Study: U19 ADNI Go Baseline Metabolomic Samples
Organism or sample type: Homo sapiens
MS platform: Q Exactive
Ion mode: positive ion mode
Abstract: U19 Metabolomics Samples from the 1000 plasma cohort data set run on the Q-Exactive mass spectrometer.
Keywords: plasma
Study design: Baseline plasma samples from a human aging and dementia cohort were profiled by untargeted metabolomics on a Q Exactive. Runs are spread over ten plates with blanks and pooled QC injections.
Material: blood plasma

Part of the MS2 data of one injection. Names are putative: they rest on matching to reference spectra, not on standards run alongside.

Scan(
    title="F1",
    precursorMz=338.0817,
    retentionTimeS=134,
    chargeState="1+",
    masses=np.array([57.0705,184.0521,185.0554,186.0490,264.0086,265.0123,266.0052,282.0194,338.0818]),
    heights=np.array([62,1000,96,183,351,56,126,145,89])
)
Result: C13H21ClNO5S+; most likely C13H20ClNO5S as [M+H]+. No structure assigned. Likely class: Organic sulfuric acids and derivatives. (p = 0.99).
Peak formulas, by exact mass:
m/z 57.0705 C4H9+
m/z 184.0521 C9H11ClNO+
m/z 186.0490 C12H10S+•
m/z 264.0086 C9H11ClNO4S+ loss of C4H10O
m/z 282.0194 C9H13ClNO5S+ loss of C4H8
m/z 338.0818 precursor

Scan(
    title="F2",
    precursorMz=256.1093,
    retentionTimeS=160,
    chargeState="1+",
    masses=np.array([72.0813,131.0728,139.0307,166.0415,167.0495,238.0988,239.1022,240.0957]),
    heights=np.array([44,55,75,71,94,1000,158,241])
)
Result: [M+H]+ of C13H18ClNO2. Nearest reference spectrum Radafaxine, CC1NC(C)(C)COC1(O)c1cccc(Cl)c1; the fit is partial, so an isomer is as likely. Alternative with the same formula: hydroxybupropion (CC(NC(C)(C)CO)C(=O)c1cccc(Cl)c1).
Peak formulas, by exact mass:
m/z 72.0813 C4H10N+
m/z 139.0307 C8H8Cl+
m/z 166.0415 C9H9ClN+ loss of C4H10O2
m/z 238.0988 C13H17ClNO+ loss of H2O

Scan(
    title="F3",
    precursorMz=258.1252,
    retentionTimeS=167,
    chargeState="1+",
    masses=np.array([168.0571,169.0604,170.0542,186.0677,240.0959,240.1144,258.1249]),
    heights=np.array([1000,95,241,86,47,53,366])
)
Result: C13H21ClNO2+; most likely C13H20ClNO2 as [M+H]+. No structure assigned. Likely class: Benzene and substituted derivatives. (p = 0.99).
Ranked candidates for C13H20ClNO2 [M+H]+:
0.25 CC(NC(C)(C)CO)C(O)c1ccc(Cl)cc1
0.14 CC(NC(C)(C)CO)C(O)c1cccc(Cl)c1
0.61 other
Peak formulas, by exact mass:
m/z 168.0571 C9H11ClN+ loss of C4H10O2
m/z 186.0677 C9H13ClNO+ loss of C4H8O
m/z 240.1144 C13H19ClNO+ loss of H2O
m/z 258.1249 precursor

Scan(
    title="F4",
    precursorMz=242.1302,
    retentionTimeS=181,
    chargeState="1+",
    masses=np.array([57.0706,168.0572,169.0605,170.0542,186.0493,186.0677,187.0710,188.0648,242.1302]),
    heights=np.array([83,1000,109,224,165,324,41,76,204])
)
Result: C13H20ClNO, seen as [M+H]+; assigned to threo-Dihydrobupropion, CC(NC(C)(C)C)C(O)c1cccc(Cl)c1. Likely class: Benzene and substituted derivatives. (p = 0.95).
Ranked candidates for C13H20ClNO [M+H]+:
0.95 threo-Dihydrobupropion, CC(NC(C)(C)C)C(O)c1cccc(Cl)c1
0.05 other
Peak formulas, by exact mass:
m/z 57.0706 C4H9+
m/z 168.0572 C9H11ClN+ loss of C4H10O
m/z 186.0677 C9H13ClNO+ loss of C4H8
m/z 242.1302 precursor

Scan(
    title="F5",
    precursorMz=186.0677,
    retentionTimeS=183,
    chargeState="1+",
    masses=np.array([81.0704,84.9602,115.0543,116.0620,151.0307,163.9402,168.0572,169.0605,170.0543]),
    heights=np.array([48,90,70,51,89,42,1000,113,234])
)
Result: The ion is C9H13ClNO+. Likely class: Benzene and substituted derivatives. May be an in-source fragment. (p = 0.93).
Peak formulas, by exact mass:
m/z 81.0704 C6H9+
m/z 151.0307 C9H8Cl+ loss of H2O + NH3
m/z 168.0572 C9H11ClN+ loss of H2O

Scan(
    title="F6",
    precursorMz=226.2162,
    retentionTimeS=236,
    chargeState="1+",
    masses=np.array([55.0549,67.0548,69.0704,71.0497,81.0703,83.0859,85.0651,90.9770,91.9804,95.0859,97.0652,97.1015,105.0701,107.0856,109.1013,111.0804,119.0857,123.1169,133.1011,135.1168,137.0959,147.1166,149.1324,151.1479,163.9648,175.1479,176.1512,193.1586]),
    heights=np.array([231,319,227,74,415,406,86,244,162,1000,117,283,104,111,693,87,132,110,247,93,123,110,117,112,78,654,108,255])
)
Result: The ion is C14H28NO+. (p = 0.94).
Peak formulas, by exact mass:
m/z 55.0549 C4H7+
m/z 67.0548 C5H7+
m/z 69.0704 C5H9+
m/z 71.0497 C4H7O+
m/z 81.0703 C6H9+
m/z 83.0859 C6H11+
m/z 85.0651 C5H9O+
m/z 95.0859 C7H11+
m/z 97.0652 C6H9O+
m/z 97.1015 C7H13+
m/z 105.0701 C8H9+
m/z 107.0856 C8H11+
m/z 109.1013 C8H13+
m/z 111.0804 C7H11O+
m/z 119.0857 C9H11+
m/z 123.1169 C9H15+
m/z 149.1324 C11H17+ loss of C3H11NO
m/z 151.1479 C11H19+ loss of C3H9NO

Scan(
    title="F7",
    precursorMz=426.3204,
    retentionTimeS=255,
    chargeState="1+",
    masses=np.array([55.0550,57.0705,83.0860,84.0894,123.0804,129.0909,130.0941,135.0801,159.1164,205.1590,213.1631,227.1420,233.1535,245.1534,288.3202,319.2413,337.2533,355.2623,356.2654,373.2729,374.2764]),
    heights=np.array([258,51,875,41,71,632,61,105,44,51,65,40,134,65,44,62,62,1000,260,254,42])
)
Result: C24H44NO5+; most likely C24H40O5 as [M+NH4]+. No structure assigned. (p = 0.98).
Ranked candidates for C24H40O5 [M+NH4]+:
0.17 cholic acid, CC(CCC(=O)O)C1CCC2C3C(O)CC4CC(O)CCC4(C)C3CC(O)C12C
0.04 avicholic acid, CC(CCC(=O)O)C1C(O)CC2C3C(O)CC4CC(O)CCC4(C)C3CCC21C
0.04 CC(C(=O)OCCO)C1CCC2C3C(O)CC4CC(O)CCC4(C)C3CCC12C
0.75 other
Peak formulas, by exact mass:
m/z 55.0550 C4H7+
m/z 57.0705 C4H9+
m/z 83.0860 C6H11+
m/z 123.0804 C8H11O+
m/z 129.0909 C7H13O2+
m/z 135.0801 C9H11O+
m/z 159.1164 C12H15+
m/z 205.1590 C14H21O+
m/z 213.1631 C16H21+
m/z 233.1535 C15H21O2+
m/z 337.2533 C24H33O+ loss of H11NO4
m/z 355.2623 C24H35O2+ loss of H9NO3
m/z 373.2729 C24H37O3+ loss of 2 H2O + NH3

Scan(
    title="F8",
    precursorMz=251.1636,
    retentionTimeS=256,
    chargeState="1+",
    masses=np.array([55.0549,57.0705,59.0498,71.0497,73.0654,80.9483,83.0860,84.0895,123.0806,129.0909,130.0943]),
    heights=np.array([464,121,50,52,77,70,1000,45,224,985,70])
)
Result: C15H22O3, seen as [M+H]+. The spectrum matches Gemfibrozil, c1cc(C)cc(OCCCC(C)(C)C(=O)O)c1C (MSI level 2). Isomers are not excluded. Class: Benzenoids / Phenol ethers.
Peak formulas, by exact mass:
m/z 55.0549 C4H7+
m/z 57.0705 C4H9+
m/z 59.0498 C3H7O+
m/z 71.0497 C4H7O+
m/z 73.0654 C4H9O+
m/z 83.0860 C6H11+
m/z 123.0806 C8H11O+
m/z 129.0909 C7H13O2+

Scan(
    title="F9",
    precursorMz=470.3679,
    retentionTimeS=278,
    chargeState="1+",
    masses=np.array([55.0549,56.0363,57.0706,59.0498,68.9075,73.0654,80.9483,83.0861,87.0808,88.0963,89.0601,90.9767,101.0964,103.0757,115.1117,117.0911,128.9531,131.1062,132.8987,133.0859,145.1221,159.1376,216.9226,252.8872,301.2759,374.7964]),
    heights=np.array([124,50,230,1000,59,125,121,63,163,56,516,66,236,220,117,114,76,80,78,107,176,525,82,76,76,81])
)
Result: C23H52NO8+; most likely C23H48O8 as [M+NH4]+. No structure assigned. Likely class: Organooxygen compounds. (p = 0.95).
Ranked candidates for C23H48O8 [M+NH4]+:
0.08 CCCCOCCCOCCOCCOCCOCCOCCOCCOCCCC (in silico)
0.04 CCCCCOCCOCCOCCOCCOCCOCCOCCOCCCC
0.88 other
Peak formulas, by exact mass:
m/z 55.0549 C4H7+
m/z 57.0706 C4H9+
m/z 59.0498 C3H7O+
m/z 73.0654 C4H9O+
m/z 83.0861 C6H11+
m/z 87.0808 C5H11O+
m/z 89.0601 C4H9O2+
m/z 101.0964 C6H13O+
m/z 103.0757 C5H11O2+
m/z 115.1117 C7H15O+
m/z 117.0911 C6H13O2+
m/z 131.1062 C7H15O2+
m/z 133.0859 C6H13O3+
m/z 145.1221 C8H17O2+
m/z 159.1376 C9H19O2+

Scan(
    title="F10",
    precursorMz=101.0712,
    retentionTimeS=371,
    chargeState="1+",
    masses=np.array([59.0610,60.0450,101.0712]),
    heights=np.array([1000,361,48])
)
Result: The ion is C4H9N2O+. Likely class: Carboxylic acids and derivatives. (p = 1.00).
Peak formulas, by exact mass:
m/z 59.0610 C2H7N2+ loss of C2H2O
m/z 60.0450 C2H6NO+ loss of C2H3N
m/z 101.0712 precursor
